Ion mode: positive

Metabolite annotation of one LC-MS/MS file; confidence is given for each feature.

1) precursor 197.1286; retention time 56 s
strong (>30%): 70.0655 [C4H8N+] 82.0653 [C5H8N+] 116.0707 [C5H10NO2+ (C5H7N lost)] 134.0967 [C9H12N+ (CH5NO2 lost)] 174.9852 197.1288 [precursor]
medium (5-30%): 126.9558
weak (<5%): 84.0809 [C5H10N+] 89.0600 95.0856 125.0598 144.9659 151.1241 179.1185 [C10H15N2O+ (H2O lost)]
Interpretation: Ion C10H17N2O2+, likely [M+H]+ of C10H16N2O2; structure open. Class: Carboxylic acids and derivatives.

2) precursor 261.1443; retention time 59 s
strong (>30%): 84.0445 [C4H6NO+] 86.0965 [C5H12N+] 132.1020 [C6H14NO2+]
medium (5-30%): 130.0499 [C5H8NO3+] 198.1125 [C10H16NO3+ (CH5NO2 lost)] 244.1177 [C11H18NO5+ (NH3 lost)]
weak (<5%): 86.0602 [C4H8NO+] 87.1000 142.0499 [C6H8NO3+] 169.0860 [C9H13O3+ (C2H8N2O2 lost)]
Interpretation: [M+H]+ of gamma-Glutamylleucine (C11H20N2O5); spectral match. CC(C)CC(NC(=O)CCC(N)C(=O)O)C(=O)O Isomers are not excluded.

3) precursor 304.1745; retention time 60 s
strong (>30%): 85.0284 [C4H5O2+] 125.0599 [C7H9O2+] 143.0707 [C7H11O3+] 175.0343 304.1752 [precursor]
medium (5-30%): 60.0813 [C3H10N+] 69.0700 [C5H9+] 130.0655 [C9H8N+] 161.0813 [C7H13O4+] 188.0149 227.0912 [C11H15O5+ (C3H11NO lost)] 245.1027 [C11H17O6+ (C3H9N lost)] 253.8816 277.0265
Interpretation: Lipid: CAR 7:1;O2 (C14H25NO6, [M+H]+). Only the carbons, unsaturation and extra oxygens of the chain are known.

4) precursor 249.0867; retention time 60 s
strong (>30%): 146.0601 [C9H8NO+] 188.0707 [C11H10NO2+ (CH3NO2 lost)]
medium (5-30%): 74.0240 [C2H4NO2+] 84.9600 102.0548 [C4H8NO2+] 130.0505 [C5H8NO3+] 132.0810 [C9H10N+] 159.0920 [C10H11N2+ (C2H2O4 lost)] 176.0704 [C10H10NO2+ (C2H3NO2 lost)] 189.0735 192.9112 205.0975 [C11H13N2O2+ (CO2 lost)] 226.9231 226.9551
Interpretation: Ion C12H13N2O4+, likely [M+H]+ of C12H12N2O4; structure open.
Structure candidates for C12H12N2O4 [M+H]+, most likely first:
  3-(2-amino-2-carboxyethyl)indole-1-carboxylic acid, NC(Cc1cn(C(=O)O)c2ccccc12)C(=O)O, p=0.35
  2-(carboxyamino)-3-(1H-indol-3-yl)propanoic acid, O=C(O)NC(Cc1c[nH]c2ccccc12)C(=O)O, p=0.14
  not listed, p=0.51

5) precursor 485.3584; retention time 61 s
strong (>30%): 102.0914 [C5H12NO+] 184.1701 [C11H22NO+] 485.3604 [precursor]
medium (5-30%): 99.0319 202.1070 [C9H16NO4+] 302.1946 467.1592
Interpretation: Ion C26H49N2O6+, likely [M+H]+ of C26H48N2O6; structure open. Class: Piperidines.
Structure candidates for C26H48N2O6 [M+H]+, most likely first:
  CC1(C)CC(OC(=O)CCC(=O)OC2CC(C)(C)N(CCO)C(C)(C)C2)CC(C)(C)N1CCO, p=0.49
  CCON1C(C)(C)CC(OC(=O)CCC(=O)OC2CC(C)(C)N(OCC)C(C)(C)C2)CC1(C)C, p=0.05
  not listed, p=0.46

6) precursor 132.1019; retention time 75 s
strong (>30%): 86.0965 [C5H12N+ (CH2O2 lost)]
medium (5-30%): 72.9374 90.9477 99.0033 113.9637 122.0192
weak (<5%): 69.0702 [C5H9+ (CH5NO2 lost)] 87.0998 88.0043 88.0230 97.0080 108.9583 132.1019 [precursor]
Interpretation: Ion C6H14NO2+, likely [M+H]+ of C6H13NO2; structure open. Class: Carboxylic acids and derivatives.
Structure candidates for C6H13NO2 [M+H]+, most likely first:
  Leucine, CC(C)CC(N)C(=O)O, p=0.29
  Isoleucine, CCC(C)C(N)C(=O)O, p=0.12
  Norleucine, CCCCC(N)C(=O)O, p=0.05
  not listed, p=0.54

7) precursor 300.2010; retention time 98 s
strong (>30%): 89.0598 [C4H9O2+ (*CCOCCO)] 133.0860 [C6H13O3+ (*CCOCCOCCO)] 283.1745 [C12H27O7+ (NH3 lost)]
medium (5-30%): 177.1121 204.9335 276.9548 294.9641
weak (<5%): 57.0703 [C4H9+] 61.0626 65.9609 69.0704 [C5H9+] 97.1006 157.2003 222.9418
Interpretation: Hexaethylene glycol, OCCOCCOCCOCCOCCOCCO; C12H26O7, [M+NH4]+. No standard was run.
Structure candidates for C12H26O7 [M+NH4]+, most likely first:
  Hexaethylene glycol, OCCOCCOCCOCCOCCOCCO, p=0.91
  not listed, p=0.09

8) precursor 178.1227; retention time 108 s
strong (>30%): 119.0493 [C8H7O+ (C3H9N lost)] 178.1227 [precursor]
medium (5-30%): 58.0656 [C3H8N+] 88.0215 91.0545 [C7H7+ (C4H9NO lost)] 131.9742 155.9743 172.9528
weak (<5%): 90.9475 113.9635 132.9699 147.9636 160.0756 172.9404
Interpretation: Ion formula C11H16NO+; adduct and structure open.
Structure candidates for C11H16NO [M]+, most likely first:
  (2-formylphenyl)methyl-trimethylazanium, C[N+](C)(C)Cc1ccccc1C=O, p=0.30
  (3-formylphenyl)methyl-trimethylazanium, C[N+](C)(C)Cc1cccc(C=O)c1, p=0.27
  trimethyl(phenacyl)azanium, C[N+](C)(C)CC(=O)c1ccccc1, p=0.10
  (4-formylphenyl)methyl-trimethylazanium, C[N+](C)(C)Cc1ccc(C=O)cc1, p=0.08
  not listed, p=0.25

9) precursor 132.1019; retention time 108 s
strong (>30%): 86.0966 [C5H12N+ (CH2O2 lost)]
medium (5-30%): 72.9374 90.9477 99.0033 113.9637 122.0193
weak (<5%): 69.0702 [C5H9+ (CH5NO2 lost)] 87.0997 88.0231 97.0080 108.9583 132.1020 [precursor]
Interpretation: Ion C6H14NO2+, likely [M+H]+ of C6H13NO2; structure open. Class: Carboxylic acids and derivatives.
Structure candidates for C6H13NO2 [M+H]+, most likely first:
  Leucine, CC(C)CC(N)C(=O)O, p=0.29
  Isoleucine, CCC(C)C(N)C(=O)O, p=0.12
  Norleucine, CCCCC(N)C(=O)O, p=0.05
  not listed, p=0.54

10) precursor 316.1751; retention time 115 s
strong (>30%): 85.0287 [C4H5O2+] 137.0598 [C8H9O2+] 149.0599 [C9H9O2+] 316.1752 [precursor]
medium (5-30%): 60.0812 [C3H10N+] 83.0124 [C4H3O2+] 105.0337 [C7H5O+] 109.0650 [C7H9O+] 150.0629 232.9276 238.9152 239.8991 250.9401 257.1013 [C12H17O6+ (C3H9N lost)]
Interpretation: Fragments are those of a acylcarnitine. Mass fits CAR 8:2;O2, C15H25NO6, as [M+H]+.

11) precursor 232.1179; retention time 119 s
strong (>30%): 83.0856 [C6H11+] 168.1017 [C9H14NO2+ (CH2O2 + H2O lost)] 175.0966 [C8H15O4+ (C2H3NO lost)] 186.1126 [C9H16NO3+ (CH2O2 lost)] 214.1073 [C10H16NO4+ (H2O lost)]
medium (5-30%): 76.0394 [C2H6NO2+] 84.9597 111.0804 [C7H11O+] 118.0498 157.0861 [C8H13O3+ (C2H5NO2 lost)] 158.9277 176.9385 204.9334 208.9557
Interpretation: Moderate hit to Suberyl glycine, O=C(O)CCCCCCC(O)=NCC(=O)O; C10H17NO5 as [M+H]+. The formula is firmer than the structure. (Carboxylic acids and derivatives)

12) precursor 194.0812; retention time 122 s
strong (>30%): 76.0396 [C2H6NO2+] 91.0543 [C7H7+ benzyl/tropylium] 135.0440 [C8H7O2+ (C2H5NO lost)]
medium (5-30%): 58.0656 [C3H8N+]
weak (<5%): 92.0576
Interpretation: Phenylacetylglycine, O=C(O)CNC(=O)Cc1ccccc1; C10H11NO3, [M+H]+. No standard was run.
Structure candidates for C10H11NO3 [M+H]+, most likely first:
  Phenylacetylglycine, O=C(O)CNC(=O)Cc1ccccc1, p=0.93
  not listed, p=0.07

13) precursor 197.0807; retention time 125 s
strong (>30%): 151.0391 [C8H7O3+ (C2H6O lost)] 174.9849
medium (5-30%): 73.0288 [C3H5O2+] 84.9599 91.0543 [C7H7+] 113.9639 125.0597 [C7H9O2+ (C3H4O2 lost)] 126.9554 151.0757 [C9H11O2+ (CH2O2 lost)] 179.0701 [C10H11O3+ (H2O lost)] 197.0815 [precursor]
weak (<5%): 76.0394 131.9738 149.9619
Interpretation: Ion C10H13O4+, likely [M+H]+ of C10H12O4; structure open. Class: Organooxygen compounds.
Structure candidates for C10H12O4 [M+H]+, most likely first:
  beta-Hydroxypropiovanillone, COc1cc(C(=O)CCO)ccc1O, p=0.19
  not listed, p=0.81

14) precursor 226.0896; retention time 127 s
strong (>30%): 162.0915 [C10H12NO+ (CH4OS lost)]
medium (5-30%): 84.9599 90.0373 [C3H8NS+] 90.9768 91.0543 [C7H7+] 108.0480 [C3H10NOS+] 162.0075 184.9695
weak (<5%): 113.9646 163.0950 199.0288 203.9397 208.9443
Interpretation: Ion C11H16NO2S+, likely [M+H]+ of C11H15NO2S; structure open. Class: Benzene and substituted derivatives.
Structure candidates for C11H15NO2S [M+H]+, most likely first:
  CS(=O)CCNC(=O)Cc1ccccc1 (in silico), p=0.20
  not listed, p=0.80

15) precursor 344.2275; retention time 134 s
strong (>30%): 89.0597 [C4H9O2+ (*CCOCCO)] 133.0860 [C6H13O3+ (*CCOCCOCCO)] 327.2012 [C14H31O8+ (NH3 lost)]
medium (5-30%): 177.1122 [C8H17O4+ (*CCOCCOCCOCCO)] 232.9272
weak (<5%): 87.9340 336.2656
Interpretation: heptaethylene glycol, OCCOCCOCCOCCOCCOCCOCCO; C14H30O8, [M+NH4]+. No standard was run. Class: Organooxygen compounds.
Structure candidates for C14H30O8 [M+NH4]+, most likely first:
  heptaethylene glycol, OCCOCCOCCOCCOCCOCCOCCO, p=0.95
  not listed, p=0.05

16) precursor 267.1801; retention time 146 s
strong (>30%): 59.0496 [C3H7O+]
medium (5-30%): 57.0339 [C3H5O+] 75.0443 [C3H7O2+] 89.0598 [C4H9O2+] 91.0543 [C7H7+] 117.0909 [C6H13O2+] 130.0497 133.0857 [C6H13O3+] 245.0092
weak (<5%): 84.0445 102.0549 131.0538 148.0603 220.9071
Interpretation: Ion C12H27O6+, likely [M+H]+ of C12H26O6; structure open.
Structure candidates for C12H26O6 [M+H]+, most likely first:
  3-[2-[2-(2-hydroxypropoxy)propoxy]propoxy]propane-1,2-diol, CC(O)COC(C)COC(C)COCC(O)CO, p=0.16
  CC(CO)OCC(C)OCC(C)OCC(O)CO, p=0.12
  OCCCOCCCOCCCOCC(O)CO (in silico), p=0.07
  CC(O)COC(CO)COC(C)COC(C)CO (in silico), p=0.03
  not listed, p=0.62

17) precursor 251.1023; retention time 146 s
strong (>30%): 88.0393 [C3H6NO2+] 94.0651 [C6H8N+ (*c1ccccc1N)] 146.0600 [C9H8NO+] 174.0549 [C10H8NO2+ (C2H7NO2 lost)]
medium (5-30%): 60.0448 [C2H6NO+] 70.0290 [C3H4NO+] 120.0443 [C7H6NO+ (*C(=O)c1ccccc1N)] 130.0498 [C5H8NO3+ (*CC(NC(C)=O)C(=O)O)] 150.0548 [C8H8NO2+] 158.0448 [C6H8NO4+ (*C(=O)CC(NC(C)=O)C(=O)O)] 163.0863 [C9H11N2O+ (C3H4O3 lost)] 192.0654 [C10H10NO3+ (*C(CC(=O)c1ccccc1N)C(=O)O)]
weak (<5%): 147.0636 233.0915 [C12H13N2O3+ (H2O lost)]
Interpretation: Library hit: CC(=O)NC(CC(=O)c1ccccc1N)C(=O)O; C12H14N2O4; [M+H]+.

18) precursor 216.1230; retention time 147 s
strong (>30%): 99.0804 [C6H11O+]
medium (5-30%): 76.0395 [C2H6NO2+] 81.0700 [C6H9+] 95.0855 [C7H11+] 123.0805 [C8H11O+ (C2H7NO3 lost)] 141.0911 [C8H13O2+ (C2H5NO2 lost)] 157.0261 198.1127 [C10H16NO3+ (H2O lost)] 216.1235 [precursor]
weak (<5%): 152.1072 159.1012 [C8H15O3+ (C2H3NO lost)] 170.1177
Interpretation: Ion C10H18NO4+, likely [M+H]+ of C10H17NO4; structure open.
Structure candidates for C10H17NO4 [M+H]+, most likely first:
  CC1CCCC(CC(=O)NCC(=O)O)O1 (in silico), p=0.15
  not listed, p=0.85

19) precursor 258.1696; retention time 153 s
strong (>30%): 85.0285 [C4H5O2+] 104.1070 [C5H14NO+] 140.0682 199.0962 [C10H15O4+ (C3H9N lost)] 258.1698 [precursor]
medium (5-30%): 60.0812 [C3H10N+] 97.0647 [C6H9O+] 141.0717 189.0433 207.0549 241.0734
weak (<5%): 163.0267 171.0329 204.9333
Interpretation: acylcarnitine; CAR 6:1; C13H23NO4; [M+H]+.

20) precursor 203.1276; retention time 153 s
strong (>30%): 93.0699 [C7H9+] 107.0855 [C8H11+ (C2H8O4 lost)] 121.1012 [C9H13+ (CH6O4 lost)] 149.0962 [C10H13O+ (3 H2O lost)]
medium (5-30%): 57.0339 [C3H5O+] 60.0449 69.0702 [C5H9+] 71.0494 [C4H7O+] 79.0544 [C6H7+] 81.0700 [C6H9+] 97.0648 [C6H9O+] 105.0699 [C8H9+ (C2H10O4 lost)] 131.0854 [C10H11+ (H8O4 lost)] 167.1067 [C10H15O2+ (2 H2O lost)]
Interpretation: Ion C10H19O4+, likely [M+H]+ of C10H18O4; structure open.

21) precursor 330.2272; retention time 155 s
strong (>30%): 116.1069 [C6H14NO+] 330.2271 [precursor]
medium (5-30%): 76.0759 [C3H10NO+] 81.0700 [C6H9+] 115.0389 [C5H7O3+] 123.1168 [C9H15+]
weak (<5%): 84.0808 [C5H10N+] 117.1103 142.1227 [C8H16NO+]
Interpretation: Ion C17H32NO5+, likely [M+H]+ of C17H31NO5; structure open. Class: Fatty Acyls.
Structure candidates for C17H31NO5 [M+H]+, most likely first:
  COCCN1C(C)(C)CC(OC(=O)CCCC(=O)O)CC1(C)C (in silico), p=0.09
  COCCN1C(C)(C)CC(OC(=O)CCC(=O)OC)CC1(C)C (in silico), p=0.06
  not listed, p=0.85

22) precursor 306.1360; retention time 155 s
strong (>30%): 138.0219 [C3H8NO3S+]
medium (5-30%): 95.0855 [C7H11+] 109.1014 [C8H13+] 113.0594 [C6H9O2+] 120.9953 [C3H5O3S+] 123.1168 [C9H15+] 151.1115 [C10H15O+] 169.1226 [C10H17O2+] 207.1381 [C13H19O2+ (H5NO3S lost)] 225.1484 [C13H21O3+ (H3NO2S lost)]
weak (<5%): 72.0810 [C4H10N+] 93.0702 [C7H9+] 110.0641 253.9249
Interpretation: Ion formula C13H24NO5S+; adduct and structure open.

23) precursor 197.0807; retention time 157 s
strong (>30%): 105.0698 [C8H9+ (C2H4O4 lost)] 109.0649 [C7H9O+ (C3H4O3 lost)] 119.0490 [C8H7O+ (C2H6O3 lost)] 133.0647 [C9H9O+ (CH2O2 + H2O lost)] 137.0597 [C8H9O2+ (C2H4O2 lost)] 150.0074 174.9855
medium (5-30%): 85.0285 [C4H5O2+] 91.0540 [C7H7+] 113.9640 126.9557 151.0755 [C9H11O2+ (CH2O2 lost)] 168.0181 179.0698 [C10H11O3+ (H2O lost)]
Interpretation: Ion formula C10H13O4+; adduct and structure open.

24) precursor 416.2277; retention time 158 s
strong (>30%): 123.1167 [C9H15+] 202.1073 [C9H16NO4+] 216.1231 [C10H18NO4+] 416.2280 [precursor]
medium (5-30%): 81.0700 [C6H9+] 84.0808 [C5H10N+] 99.0440 [C5H7O2+] 102.0914 [C5H12NO+] 115.0389 [C5H7O3+] 145.0494 [C6H9O4+] 159.0650 [C7H11O4+]
weak (<5%): 176.0913 217.1267 228.1229
Interpretation: Ion C20H34NO8+, likely [M+H]+ of C20H33NO8; structure open.

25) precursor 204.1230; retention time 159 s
strong (>30%): 60.0448 [C2H6NO+] 86.0965 [C5H12N+] 158.1177 [C8H16NO2+ (CH2O2 lost)]
medium (5-30%): 84.9597 85.0286 [C4H5O2+] 139.9824 163.0021 163.9401
weak (<5%): 102.0547 126.0547 128.9507 132.1015 [C6H14NO2+ (C3H4O2 lost)] 146.9609 181.9503
Interpretation: Ion formula C9H18NO4+; adduct and structure open. Class: Carboxylic acids and derivatives.

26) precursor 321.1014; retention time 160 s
strong (>30%): 204.0439 [C6H10N3O3S+] 321.1008 [precursor]
medium (5-30%): 94.0322 108.0447 124.0870 [C6H10N3+] 134.0601 [C8H8NO+] 156.8701 198.0217 [C8H8NO3S+] 255.1237 [C14H15N4O+ (H2O2S lost)]
weak (<5%): 56.9369 123.0790 [C6H9N3+•]
Interpretation: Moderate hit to N4-Acetylsulfamethazine, CC(O)=Nc1ccc(S(=O)(=O)Nc2nc(C)cc(C)n2)cc1; C14H16N4O3S as [M+H]+. The formula is firmer than the structure. Class: Benzenoids / Benzene and substituted derivatives.

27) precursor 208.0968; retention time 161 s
strong (>30%): 120.0807 [C8H10N+ phenylalanine immonium]
medium (5-30%): 84.9597 162.0913 [C10H12NO+ (CH2O2 lost)] 166.0863 [C9H12NO2+ (C2H2O lost)]
weak (<5%): 121.0841 143.9968
Interpretation: Neutral formula C11H13NO3 ([M+H]+); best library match N-acetylphenylalanine, SMILES CC(=O)NC(Cc1ccccc1)C(=O)O. Class: Organic acids and derivatives / Carboxylic acids and derivatives.

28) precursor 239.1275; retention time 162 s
strong (>30%): 85.0286 [C4H5O2+] 89.0597 [C4H9O2+] 123.0804 [C8H11O+] 133.0860 [C6H13O3+] 137.0962 [C9H13O+] 161.0957 [C11H13O+ (C2H6O3 lost)] 221.1173 [C13H17O3+ (H2O lost)]
medium (5-30%): 83.0858 [C6H11+] 95.0857 [C7H11+] 163.0752 [C10H11O2+ (C3H8O2 lost)] 179.1066 [C11H15O2+ (C2H4O2 lost)] 193.0858 [C11H13O3+ (C2H6O lost)] 203.1062 [C13H15O2+ (2 H2O lost)] 239.1252 [precursor]
Interpretation: Ion C13H19O4+, likely [M+H]+ of C13H18O4; structure open.
Structure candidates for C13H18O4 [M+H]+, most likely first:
  4-hydroxy-4-(4-methoxy-2,5-dimethylphenyl)butanoic acid, COc1cc(C)c(C(O)CCC(=O)O)cc1C, p=0.24
  not listed, p=0.76

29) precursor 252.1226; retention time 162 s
strong (>30%): 120.0808 [C8H10N+] 166.0862 [C9H12NO2+ (C4H6O2 lost)]
medium (5-30%): 87.0443 [C4H7O2+] 121.0841 146.0601 [C9H8NO+] 206.1178 [C12H16NO2+ (CH2O2 lost)]
weak (<5%): 149.0598 252.1253 [precursor]
Interpretation: Ion C13H18NO4+, likely [M+H]+ of C13H17NO4; structure open. Class: Carboxylic acids and derivatives.

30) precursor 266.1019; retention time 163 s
strong (>30%): 72.0810 [C4H10N+] 118.0864 [C5H12NO2+] 149.0234 [C8H5O3+] 202.0859 [C12H12NO2+ (CH2O2 + H2O lost)]
medium (5-30%): 69.0338 [C4H5O+] 121.0646 [C8H9O+] 148.0388 [C8H6NO2+] 160.0390 [C9H6NO2+] 165.1275 220.0974 [C12H14NO3+ (CH2O2 lost)]
weak (<5%): 93.0700 135.0034 150.0272 237.9093
Interpretation: Ion C13H16NO5+, likely [M+H]+ of C13H15NO5; structure open.
Structure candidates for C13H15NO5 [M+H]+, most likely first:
  2-(1-carboxybutylcarbamoyl)benzoic acid, CCCC(NC(=O)c1ccccc1C(=O)O)C(=O)O, p=0.18
  2-[(1-carboxy-2-methylpropyl)carbamoyl]benzoic acid, CC(C)C(NC(=O)c1ccccc1C(=O)O)C(=O)O, p=0.10
  not listed, p=0.72

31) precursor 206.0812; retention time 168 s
strong (>30%): 118.0650 [C8H8N+ (*c1c[nH]c2ccccc12)] 130.0651 [C9H8N+ indolylmethyl (quinolinium)] 146.0600 [C9H8NO+ (C2H4O2 lost)] 160.0758 [C10H10NO+ (CH2O2 lost)] 170.0600 [C11H8NO+ (2 H2O lost)] 188.0706 [C11H10NO2+ (H2O lost)] 206.0811 [precursor]
medium (5-30%): 132.0808 [C9H10N+ (*Cc1c[nH]c2ccccc12)] 144.0808 [C10H10N+ (CH2O3 lost)] 189.0749
weak (<5%): 131.0732 142.0650 [C10H8N+ (CH2O2 + H2O lost)] 147.0630 161.0791
Interpretation: Putatively Indolelactic acid (C11H11NO3, [M+H]+): O=C(O)C(O)Cc1c[nH]c2ccccc12

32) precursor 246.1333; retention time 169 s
strong (>30%): 84.0444 [C4H6NO+] 130.0498 [C5H8NO3+] 148.0604 [C5H10NO4+ (*NC(CCC(=O)O)C(=O)O)]
medium (5-30%): 71.0857 99.0803 [C6H11O+ (*C(=O)CCCCC)] 102.0549 [C4H8NO2+] 246.1337 [precursor]
Interpretation: C11H19NO5, seen as [M+H]+. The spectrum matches Glu-C6:0, CCCCCC(=O)NC(CCC(=O)O)C(=O)O (MSI level 2). Regioisomers cannot be ruled out by MS2.

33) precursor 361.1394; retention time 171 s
strong (>30%): 255.1123 [C15H15N2O2+] 273.1228 [C15H17N2O3+ (C3H4O3 lost)] 283.1075 [C16H15N2O3+ (C2H6O3 lost)] 301.1169 [C16H17N2O4+ (C2H4O2 lost)] 361.1401 [precursor]
medium (5-30%): 178.0863 [C10H12NO2+] 199.1230 [C13H15N2+] 213.1013 [C13H13N2O+] 227.1181 [C14H15N2O+] 271.1066 [C15H15N2O3+ (C3H6O3 lost)] 274.1256 315.1393 333.1435 [C17H21N2O5+ (CO lost)] 343.1297 [C18H19N2O5+ (H2O lost)]
Interpretation: Ion C18H21N2O6+, likely [M+H]+ of C18H20N2O6; structure open.
Structure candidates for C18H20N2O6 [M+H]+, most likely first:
  CC1=C(CCC(=O)O)C(=Cc2[nH]c(C=O)c(C)c2CCC(=O)O)NC1=O (in silico), p=0.09
  Cc1c(-c2[nH]c(C=O)c(CCC(=O)O)c2C)[nH]c(C=O)c1CCC(=O)O (in silico), p=0.03
  Cc1c(C=O)[nH]c(-c2[nH]c(C=O)c(C)c2CCC(=O)O)c1CCC(=O)O (in silico), p=0.03
  not listed, p=0.85
